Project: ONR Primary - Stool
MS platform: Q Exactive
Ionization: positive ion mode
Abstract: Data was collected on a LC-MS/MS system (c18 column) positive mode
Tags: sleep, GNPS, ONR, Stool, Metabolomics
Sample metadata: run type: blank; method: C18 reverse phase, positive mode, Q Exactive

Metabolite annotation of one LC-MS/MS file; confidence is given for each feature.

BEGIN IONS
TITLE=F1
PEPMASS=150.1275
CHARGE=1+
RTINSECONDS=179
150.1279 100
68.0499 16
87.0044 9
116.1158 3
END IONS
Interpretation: Composition C10H16N+; not identified further.
Peaks: 68.0499 C4H6N+ (C6H10 lost) | 150.1279 C10H16N+ (precursor)

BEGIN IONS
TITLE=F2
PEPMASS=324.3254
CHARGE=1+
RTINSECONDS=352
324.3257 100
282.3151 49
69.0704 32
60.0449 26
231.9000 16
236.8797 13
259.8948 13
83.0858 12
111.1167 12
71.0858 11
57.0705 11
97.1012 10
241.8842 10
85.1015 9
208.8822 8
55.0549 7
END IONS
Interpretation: Composition C21H42NO+; not identified further.
Peaks: 55.0549 C4H7+ | 57.0705 C4H9+ | 60.0449 C2H6NO+ | 69.0704 C5H9+ | 71.0858 C5H11+ | 83.0858 C6H11+ | 85.1015 C6H13+ | 97.1012 C7H13+ | 111.1167 C8H15+ | 282.3151 C19H40N+ (C2H2O lost) | 324.3257 C21H42NO+ (precursor)

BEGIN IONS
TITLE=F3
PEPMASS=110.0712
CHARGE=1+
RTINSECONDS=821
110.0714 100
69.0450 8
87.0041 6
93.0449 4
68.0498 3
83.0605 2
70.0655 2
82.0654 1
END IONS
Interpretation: Composition C5H8N3+; not identified further.
Peaks: 68.0498 C4H6N+ (CH2N2 lost) | 69.0450 C3H5N2+ (C2H3N lost) | 70.0655 C4H8N+ (CN2 lost) | 83.0605 C4H7N2+ (HCN lost) | 93.0449 C5H5N2+ (NH3 lost) | 110.0714 C5H8N3+ (precursor)

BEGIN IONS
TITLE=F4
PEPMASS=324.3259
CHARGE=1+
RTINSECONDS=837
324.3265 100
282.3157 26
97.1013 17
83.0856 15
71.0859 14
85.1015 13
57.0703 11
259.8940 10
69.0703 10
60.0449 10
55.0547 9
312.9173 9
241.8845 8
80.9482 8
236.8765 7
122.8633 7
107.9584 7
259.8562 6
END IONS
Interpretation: Composition C21H42NO+; not identified further.
Peaks: 55.0547 C4H7+ | 57.0703 C4H9+ | 60.0449 C2H6NO+ | 69.0703 C5H9+ | 71.0859 C5H11+ | 83.0856 C6H11+ | 85.1015 C6H13+ | 97.1013 C7H13+ | 282.3157 C19H40N+ (C2H2O lost) | 324.3265 C21H42NO+ (precursor)
